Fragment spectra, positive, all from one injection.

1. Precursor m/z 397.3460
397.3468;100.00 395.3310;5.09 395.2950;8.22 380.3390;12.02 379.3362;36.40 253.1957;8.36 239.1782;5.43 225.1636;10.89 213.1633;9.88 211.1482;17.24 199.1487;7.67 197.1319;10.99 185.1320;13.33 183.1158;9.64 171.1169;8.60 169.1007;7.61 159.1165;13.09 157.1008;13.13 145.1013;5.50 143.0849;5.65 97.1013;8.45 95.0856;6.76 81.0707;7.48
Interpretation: Ion formula C28H45O+; adduct and structure open. Likely class: Steroids and steroid derivatives. Retention time: 993 s.
Peaks:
m/z 81.0707 C6H9+
m/z 95.0856 C7H11+
m/z 97.1013 C7H13+
m/z 143.0849 C11H11+
m/z 145.1013 C11H13+
m/z 157.1008 C12H13+
m/z 159.1165 C12H15+
m/z 169.1007 C13H13+
m/z 171.1169 C13H15+
m/z 183.1158 C14H15+
m/z 185.1320 C14H17+
m/z 197.1319 C15H17+
m/z 199.1487 C15H19+
m/z 211.1482 C16H19+
m/z 213.1633 C16H21+
m/z 225.1636 C17H21+
m/z 239.1782 C18H23+
m/z 253.1957 C19H25+
m/z 379.3362 C28H43+ (loss of H2O)
m/z 397.3468 precursor

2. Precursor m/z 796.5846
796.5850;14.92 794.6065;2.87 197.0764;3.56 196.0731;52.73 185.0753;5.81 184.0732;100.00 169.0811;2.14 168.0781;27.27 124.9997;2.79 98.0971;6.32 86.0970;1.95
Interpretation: Level 4: C45H83NO8P+. Retention time: 998 s.
Peaks:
m/z 98.0971 C6H12N+
m/z 168.0781 C5H15NO3P+
m/z 184.0732 C5H15NO4P+
m/z 196.0731 C6H15NO4P+
m/z 796.5850 precursor

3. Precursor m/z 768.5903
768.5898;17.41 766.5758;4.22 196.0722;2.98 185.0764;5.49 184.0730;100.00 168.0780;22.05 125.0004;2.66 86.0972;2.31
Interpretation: ether phosphatidylcholine; PC O-36:4; C44H82NO7P; [M+H]+. Sum composition; the individual chains are not resolved. Retention time: 999 s.
Peaks:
m/z 168.0780 C5H15NO3P+
m/z 184.0730 C5H15NO4P+
m/z 768.5898 precursor

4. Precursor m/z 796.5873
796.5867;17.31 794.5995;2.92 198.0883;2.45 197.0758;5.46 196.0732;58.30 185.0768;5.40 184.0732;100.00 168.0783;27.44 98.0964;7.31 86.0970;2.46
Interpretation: Ion formula probably C45H83NO8P+. Likely class: Glycerophospholipids. Retention time: 1000 s.
Peaks:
m/z 98.0964 C6H12N+
m/z 168.0783 C5H15NO3P+
m/z 184.0732 C5H15NO4P+
m/z 196.0732 C6H15NO4P+
m/z 796.5867 precursor

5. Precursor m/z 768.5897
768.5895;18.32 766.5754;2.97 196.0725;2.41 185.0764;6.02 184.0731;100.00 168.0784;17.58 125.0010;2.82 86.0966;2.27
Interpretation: [M+H]+ of PC O-36:4, C44H82NO7P (rule-based lipid annotation). Sum composition; the individual chains are not resolved. Retention time: 1000 s.
Peaks:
m/z 168.0784 C5H15NO3P+
m/z 184.0731 C5H15NO4P+
m/z 768.5895 precursor

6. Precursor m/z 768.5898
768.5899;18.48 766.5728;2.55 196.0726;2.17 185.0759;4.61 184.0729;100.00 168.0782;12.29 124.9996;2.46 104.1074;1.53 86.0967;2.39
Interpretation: Lipid: PC O-36:4 (C44H82NO7P, [M+H]+). Only the total of carbons and double bonds is known. Retention time: 1002 s.
Peaks:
m/z 168.0782 C5H15NO3P+
m/z 184.0729 C5H15NO4P+
m/z 768.5899 precursor

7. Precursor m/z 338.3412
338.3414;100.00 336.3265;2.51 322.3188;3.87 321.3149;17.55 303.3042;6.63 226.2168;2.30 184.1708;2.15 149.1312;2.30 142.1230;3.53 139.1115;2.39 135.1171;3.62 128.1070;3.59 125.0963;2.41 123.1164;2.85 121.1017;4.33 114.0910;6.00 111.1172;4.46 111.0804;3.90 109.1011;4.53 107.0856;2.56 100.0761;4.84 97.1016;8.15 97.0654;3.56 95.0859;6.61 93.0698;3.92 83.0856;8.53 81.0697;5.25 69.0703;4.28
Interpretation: Likely formula C22H43NO ([M+H]+, ion C22H44NO+). Likely class: Fatty Acyls. Retention time: 1003 s.
Peaks:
m/z 69.0703 C5H9+
m/z 81.0697 C6H9+
m/z 83.0856 C6H11+
m/z 93.0698 C7H9+
m/z 95.0859 C7H11+
m/z 97.0654 C6H9O+
m/z 97.1016 C7H13+
m/z 100.0761 C5H10NO+
m/z 107.0856 C8H11+
m/z 109.1011 C8H13+
m/z 111.0804 C7H11O+
m/z 111.1172 C8H15+
m/z 114.0910 C6H12NO+
m/z 121.1017 C9H13+
m/z 123.1164 C9H15+
m/z 125.0963 C8H13O+
m/z 128.1070 C7H14NO+
m/z 135.1171 C10H15+
m/z 139.1115 C9H15O+
m/z 142.1230 C8H16NO+
m/z 226.2168 C14H28NO+
m/z 303.3042 C22H39+ (loss of H2O + NH3)
m/z 321.3149 C22H41O+ (loss of NH3)
m/z 338.3414 precursor

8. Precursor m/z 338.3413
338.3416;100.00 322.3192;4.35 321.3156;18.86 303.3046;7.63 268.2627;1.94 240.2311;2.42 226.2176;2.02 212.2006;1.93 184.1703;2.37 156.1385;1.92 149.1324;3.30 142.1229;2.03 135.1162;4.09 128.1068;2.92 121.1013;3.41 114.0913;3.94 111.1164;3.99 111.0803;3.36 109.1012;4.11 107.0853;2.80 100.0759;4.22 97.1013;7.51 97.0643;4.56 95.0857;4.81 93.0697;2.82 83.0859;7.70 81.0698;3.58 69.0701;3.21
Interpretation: Likely formula C22H43NO ([M+H]+, ion C22H44NO+). Likely class: Fatty Acyls. Retention time: 1005 s.
Peaks:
m/z 69.0701 C5H9+
m/z 81.0698 C6H9+
m/z 83.0859 C6H11+
m/z 93.0697 C7H9+
m/z 95.0857 C7H11+
m/z 97.0643 C6H9O+
m/z 97.1013 C7H13+
m/z 100.0759 C5H10NO+
m/z 107.0853 C8H11+
m/z 109.1012 C8H13+
m/z 111.0803 C7H11O+
m/z 111.1164 C8H15+
m/z 114.0913 C6H12NO+
m/z 121.1013 C9H13+
m/z 128.1068 C7H14NO+
m/z 135.1162 C10H15+
m/z 142.1229 C8H16NO+
m/z 149.1324 C11H17+
m/z 156.1385 C9H18NO+
m/z 184.1703 C11H22NO+
m/z 212.2006 C13H26NO+
m/z 240.2311 C15H30NO+ (loss of C7H14)
m/z 268.2627 C17H34NO+ (loss of C5H10)
m/z 303.3046 C22H39+ (loss of H2O + NH3)
m/z 321.3156 C22H41O+ (loss of NH3)
m/z 338.3416 precursor

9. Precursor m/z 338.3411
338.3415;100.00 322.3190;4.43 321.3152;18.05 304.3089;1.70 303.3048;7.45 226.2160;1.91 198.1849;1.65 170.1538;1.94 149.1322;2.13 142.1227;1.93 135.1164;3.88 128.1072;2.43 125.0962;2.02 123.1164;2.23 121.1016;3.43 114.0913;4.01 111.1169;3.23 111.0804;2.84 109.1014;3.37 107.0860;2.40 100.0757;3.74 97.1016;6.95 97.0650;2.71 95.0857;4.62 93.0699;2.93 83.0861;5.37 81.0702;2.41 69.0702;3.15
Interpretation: Ion formula C22H44NO+; adduct and structure open. Likely class: Fatty Acyls. Retention time: 1006 s.
Peaks:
m/z 69.0702 C5H9+
m/z 81.0702 C6H9+
m/z 83.0861 C6H11+
m/z 93.0699 C7H9+
m/z 95.0857 C7H11+
m/z 97.0650 C6H9O+
m/z 97.1016 C7H13+
m/z 100.0757 C5H10NO+
m/z 107.0860 C8H11+
m/z 109.1014 C8H13+
m/z 111.0804 C7H11O+
m/z 111.1169 C8H15+
m/z 114.0913 C6H12NO+
m/z 121.1016 C9H13+
m/z 123.1164 C9H15+
m/z 125.0962 C8H13O+
m/z 128.1072 C7H14NO+
m/z 135.1164 C10H15+
m/z 142.1227 C8H16NO+
m/z 149.1322 C11H17+
m/z 170.1538 C10H20NO+
m/z 198.1849 C12H24NO+
m/z 226.2160 C14H28NO+
m/z 303.3048 C22H39+ (loss of H2O + NH3)
m/z 321.3152 C22H41O+ (loss of NH3)
m/z 338.3415 precursor

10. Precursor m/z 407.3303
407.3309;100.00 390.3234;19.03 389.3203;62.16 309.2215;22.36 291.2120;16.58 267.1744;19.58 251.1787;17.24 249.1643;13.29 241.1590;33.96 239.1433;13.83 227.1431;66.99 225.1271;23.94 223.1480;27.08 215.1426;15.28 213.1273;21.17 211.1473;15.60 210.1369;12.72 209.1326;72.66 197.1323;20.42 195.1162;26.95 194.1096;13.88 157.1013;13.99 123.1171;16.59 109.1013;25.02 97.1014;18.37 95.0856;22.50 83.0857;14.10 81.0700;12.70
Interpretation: Ion formula C29H43O+; adduct and structure open. Retention time: 1007 s.
Peaks:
m/z 81.0700 C6H9+
m/z 83.0857 C6H11+
m/z 95.0856 C7H11+
m/z 97.1014 C7H13+
m/z 109.1013 C8H13+
m/z 123.1171 C9H15+
m/z 157.1013 C12H13+
m/z 194.1096 C15H14+•
m/z 195.1162 C15H15+
m/z 197.1323 C15H17+
m/z 209.1326 C16H17+
m/z 211.1473 C16H19+
m/z 213.1273 C15H17O+
m/z 215.1426 C15H19O+
m/z 223.1480 C17H19+
m/z 225.1271 C16H17O+
m/z 227.1431 C16H19O+
m/z 239.1433 C17H19O+
m/z 241.1590 C17H21O+
m/z 249.1643 C19H21+
m/z 251.1787 C19H23+
m/z 267.1744 C19H23O+
m/z 309.2215 C22H29O+ (loss of C7H14)
m/z 389.3203 C29H41+ (loss of H2O)
m/z 407.3309 precursor

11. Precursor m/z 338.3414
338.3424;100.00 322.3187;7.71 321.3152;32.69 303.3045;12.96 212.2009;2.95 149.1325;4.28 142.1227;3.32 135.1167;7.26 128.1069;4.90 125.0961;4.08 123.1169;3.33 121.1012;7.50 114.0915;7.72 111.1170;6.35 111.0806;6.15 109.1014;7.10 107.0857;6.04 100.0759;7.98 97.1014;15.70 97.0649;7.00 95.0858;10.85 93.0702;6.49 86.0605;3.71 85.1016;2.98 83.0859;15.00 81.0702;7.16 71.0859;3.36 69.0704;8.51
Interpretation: Ion formula C22H44NO+; adduct and structure open. Likely class: Fatty Acyls. Retention time: 1010 s.
Peaks:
m/z 69.0704 C5H9+
m/z 71.0859 C5H11+
m/z 81.0702 C6H9+
m/z 83.0859 C6H11+
m/z 85.1016 C6H13+
m/z 86.0605 C4H8NO+
m/z 93.0702 C7H9+
m/z 95.0858 C7H11+
m/z 97.0649 C6H9O+
m/z 97.1014 C7H13+
m/z 100.0759 C5H10NO+
m/z 107.0857 C8H11+
m/z 109.1014 C8H13+
m/z 111.0806 C7H11O+
m/z 111.1170 C8H15+
m/z 114.0915 C6H12NO+
m/z 121.1012 C9H13+
m/z 123.1169 C9H15+
m/z 125.0961 C8H13O+
m/z 128.1069 C7H14NO+
m/z 135.1167 C10H15+
m/z 142.1227 C8H16NO+
m/z 149.1325 C11H17+
m/z 212.2009 C13H26NO+
m/z 303.3045 C22H39+ (loss of H2O + NH3)
m/z 321.3152 C22H41O+ (loss of NH3)
m/z 338.3424 precursor

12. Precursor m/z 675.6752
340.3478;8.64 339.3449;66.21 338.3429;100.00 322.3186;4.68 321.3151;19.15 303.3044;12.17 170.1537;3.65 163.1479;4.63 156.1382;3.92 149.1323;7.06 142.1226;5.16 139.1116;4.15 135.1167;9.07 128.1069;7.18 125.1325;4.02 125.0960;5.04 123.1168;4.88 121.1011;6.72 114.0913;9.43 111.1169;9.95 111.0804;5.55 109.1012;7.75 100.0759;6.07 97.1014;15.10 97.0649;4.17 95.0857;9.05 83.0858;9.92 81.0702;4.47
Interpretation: Ion formula C44H87N2O2+; adduct and structure open. Likely class: Fatty Acyls. Retention time: 1010 s.
Peaks:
m/z 81.0702 C6H9+
m/z 83.0858 C6H11+
m/z 95.0857 C7H11+
m/z 97.0649 C6H9O+
m/z 97.1014 C7H13+
m/z 100.0759 C5H10NO+
m/z 109.1012 C8H13+
m/z 111.0804 C7H11O+
m/z 111.1169 C8H15+
m/z 114.0913 C6H12NO+
m/z 121.1011 C9H13+
m/z 123.1168 C9H15+
m/z 125.0960 C8H13O+
m/z 125.1325 C9H17+
m/z 128.1069 C7H14NO+
m/z 135.1167 C10H15+
m/z 139.1116 C9H15O+
m/z 142.1226 C8H16NO+
m/z 149.1323 C11H17+
m/z 163.1479 C12H19+
m/z 303.3044 C22H39+
m/z 321.3151 C22H41O+
m/z 338.3429 C22H44NO+

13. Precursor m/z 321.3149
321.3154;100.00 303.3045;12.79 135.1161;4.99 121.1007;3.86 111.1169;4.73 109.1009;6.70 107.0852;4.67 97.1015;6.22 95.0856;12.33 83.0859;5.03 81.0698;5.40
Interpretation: Ion formula C22H41O+; adduct and structure open. Likely class: Fatty Acyls. Retention time: 1010 s.
Peaks:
m/z 81.0698 C6H9+
m/z 83.0859 C6H11+
m/z 95.0856 C7H11+
m/z 97.1015 C7H13+
m/z 107.0852 C8H11+
m/z 109.1009 C8H13+
m/z 111.1169 C8H15+
m/z 121.1007 C9H13+
m/z 135.1161 C10H15+
m/z 303.3045 C22H39+ (loss of H2O)
m/z 321.3154 precursor

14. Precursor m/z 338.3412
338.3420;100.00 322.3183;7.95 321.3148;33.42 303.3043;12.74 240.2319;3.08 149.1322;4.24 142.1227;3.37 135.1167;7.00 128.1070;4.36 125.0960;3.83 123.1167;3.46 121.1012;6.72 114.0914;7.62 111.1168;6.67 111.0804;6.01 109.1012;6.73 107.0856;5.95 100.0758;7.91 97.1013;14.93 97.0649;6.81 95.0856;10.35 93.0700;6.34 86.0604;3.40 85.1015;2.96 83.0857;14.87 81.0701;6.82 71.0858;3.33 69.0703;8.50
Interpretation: Ion formula C22H44NO+; adduct and structure open. Likely class: Fatty Acyls. Retention time: 1011 s.
Peaks:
m/z 69.0703 C5H9+
m/z 71.0858 C5H11+
m/z 81.0701 C6H9+
m/z 83.0857 C6H11+
m/z 85.1015 C6H13+
m/z 86.0604 C4H8NO+
m/z 93.0700 C7H9+
m/z 95.0856 C7H11+
m/z 97.0649 C6H9O+
m/z 97.1013 C7H13+
m/z 100.0758 C5H10NO+
m/z 107.0856 C8H11+
m/z 109.1012 C8H13+
m/z 111.0804 C7H11O+
m/z 111.1168 C8H15+
m/z 114.0914 C6H12NO+
m/z 121.1012 C9H13+
m/z 123.1167 C9H15+
m/z 125.0960 C8H13O+
m/z 128.1070 C7H14NO+
m/z 135.1167 C10H15+
m/z 142.1227 C8H16NO+
m/z 149.1322 C11H17+
m/z 240.2319 C15H30NO+ (loss of C7H14)
m/z 303.3043 C22H39+ (loss of H2O + NH3)
m/z 321.3148 C22H41O+ (loss of NH3)
m/z 338.3420 precursor

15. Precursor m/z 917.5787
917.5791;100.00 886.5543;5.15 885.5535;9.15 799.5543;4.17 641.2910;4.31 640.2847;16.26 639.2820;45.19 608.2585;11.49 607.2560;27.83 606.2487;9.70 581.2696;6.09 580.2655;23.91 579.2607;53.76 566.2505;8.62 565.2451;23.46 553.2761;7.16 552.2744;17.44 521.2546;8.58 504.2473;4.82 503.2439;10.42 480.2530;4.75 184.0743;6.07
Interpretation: Unknown. Retention time: 1018 s.

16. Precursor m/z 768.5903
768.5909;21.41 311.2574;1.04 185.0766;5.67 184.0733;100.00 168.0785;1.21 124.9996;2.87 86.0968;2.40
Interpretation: ether phosphatidylcholine; PC O-36:4; C44H82NO7P; [M+H]+. Retention time: 1020 s.
Peaks:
m/z 184.0733 C5H15NO4P+
m/z 768.5909 precursor

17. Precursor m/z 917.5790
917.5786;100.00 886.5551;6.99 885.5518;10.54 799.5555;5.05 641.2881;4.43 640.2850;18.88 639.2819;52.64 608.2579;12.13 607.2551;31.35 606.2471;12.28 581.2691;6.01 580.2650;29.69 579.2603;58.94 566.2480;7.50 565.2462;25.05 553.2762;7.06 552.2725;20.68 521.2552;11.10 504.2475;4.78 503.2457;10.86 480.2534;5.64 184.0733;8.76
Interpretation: Unknown. Retention time: 1021 s.

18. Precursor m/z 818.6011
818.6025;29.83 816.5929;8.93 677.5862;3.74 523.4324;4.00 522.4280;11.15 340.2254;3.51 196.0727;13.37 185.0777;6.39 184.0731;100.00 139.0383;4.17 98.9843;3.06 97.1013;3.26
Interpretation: ether phosphatidylcholine; PC O-40:7; C48H84NO7P; [M+H]+. Sum composition; the individual chains are not resolved. Retention time: 1029 s.
Peaks:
m/z 139.0383 C7H7O3+
m/z 184.0731 C5H15NO4P+
m/z 196.0727 C6H15NO4P+
m/z 818.6025 precursor

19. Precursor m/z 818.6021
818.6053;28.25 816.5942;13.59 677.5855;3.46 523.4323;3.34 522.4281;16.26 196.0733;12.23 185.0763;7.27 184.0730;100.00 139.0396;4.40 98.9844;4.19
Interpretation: ether phosphatidylcholine; PC O-40:7; C48H84NO7P; [M+H]+. Retention time: 1036 s.
Peaks:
m/z 98.9844 H4O4P+
m/z 139.0396 C7H7O3+
m/z 184.0730 C5H15NO4P+
m/z 196.0733 C6H15NO4P+
m/z 818.6053 precursor

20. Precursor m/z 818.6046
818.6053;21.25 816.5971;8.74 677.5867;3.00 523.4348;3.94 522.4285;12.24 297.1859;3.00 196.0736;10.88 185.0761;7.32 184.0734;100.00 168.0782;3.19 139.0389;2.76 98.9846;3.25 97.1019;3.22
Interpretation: Lipid: PC O-40:7 (C48H84NO7P, [M+H]+). Retention time: 1038 s.
Peaks:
m/z 184.0734 C5H15NO4P+
m/z 196.0736 C6H15NO4P+
m/z 818.6053 precursor

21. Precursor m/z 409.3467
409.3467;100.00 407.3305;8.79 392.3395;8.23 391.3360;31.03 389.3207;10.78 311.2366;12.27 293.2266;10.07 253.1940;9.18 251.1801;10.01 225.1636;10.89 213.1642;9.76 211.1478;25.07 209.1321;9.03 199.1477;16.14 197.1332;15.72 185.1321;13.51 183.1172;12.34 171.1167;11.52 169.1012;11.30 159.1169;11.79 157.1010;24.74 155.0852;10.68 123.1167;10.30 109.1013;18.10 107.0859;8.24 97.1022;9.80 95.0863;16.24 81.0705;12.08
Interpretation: Ion formula probably C29H45O+. Likely class: Steroids and steroid derivatives. Retention time: 1039 s.
Peaks:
m/z 81.0705 C6H9+
m/z 95.0863 C7H11+
m/z 107.0859 C8H11+
m/z 109.1013 C8H13+
m/z 123.1167 C9H15+
m/z 155.0852 C12H11+
m/z 157.1010 C12H13+
m/z 159.1169 C12H15+
m/z 169.1012 C13H13+
m/z 171.1167 C13H15+
m/z 183.1172 C14H15+
m/z 185.1321 C14H17+
m/z 197.1332 C15H17+
m/z 199.1477 C15H19+
m/z 209.1321 C16H17+
m/z 211.1478 C16H19+
m/z 213.1642 C16H21+
m/z 225.1636 C17H21+
m/z 251.1801 C19H23+
m/z 253.1940 C19H25+
m/z 293.2266 C22H29+
m/z 311.2366 C22H31O+ (loss of C7H14)
m/z 391.3360 C29H43+ (loss of H2O)
m/z 409.3467 precursor

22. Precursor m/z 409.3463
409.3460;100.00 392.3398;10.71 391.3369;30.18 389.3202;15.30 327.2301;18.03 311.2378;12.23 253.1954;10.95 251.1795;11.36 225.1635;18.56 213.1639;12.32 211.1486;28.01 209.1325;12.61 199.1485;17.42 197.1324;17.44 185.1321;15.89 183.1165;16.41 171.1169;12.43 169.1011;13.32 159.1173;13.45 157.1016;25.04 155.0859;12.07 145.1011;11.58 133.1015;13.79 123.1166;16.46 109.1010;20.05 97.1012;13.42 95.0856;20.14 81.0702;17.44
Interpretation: Ion formula probably C29H45O+. Likely class: Steroids and steroid derivatives. Retention time: 1040 s.
Peaks:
m/z 81.0702 C6H9+
m/z 95.0856 C7H11+
m/z 97.1012 C7H13+
m/z 109.1010 C8H13+
m/z 123.1166 C9H15+
m/z 133.1015 C10H13+
m/z 145.1011 C11H13+
m/z 155.0859 C12H11+
m/z 157.1016 C12H13+
m/z 159.1173 C12H15+
m/z 169.1011 C13H13+
m/z 171.1169 C13H15+
m/z 183.1165 C14H15+
m/z 185.1321 C14H17+
m/z 197.1324 C15H17+
m/z 199.1485 C15H19+
m/z 209.1325 C16H17+
m/z 211.1486 C16H19+
m/z 213.1639 C16H21+
m/z 225.1635 C17H21+
m/z 251.1795 C19H23+
m/z 253.1954 C19H25+
m/z 311.2378 C22H31O+ (loss of C7H14)
m/z 391.3369 C29H43+ (loss of H2O)
m/z 409.3460 precursor

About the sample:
Organism or sample type: Lamellodysidea (sponge)
Extract: dichloromethane-methanol (1:1)
Material: frozen sponge tissue
Method: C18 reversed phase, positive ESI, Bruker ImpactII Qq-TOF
Setting: Solomon Islands
Title: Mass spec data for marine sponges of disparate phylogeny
Tags: Marine sponge, Natural products
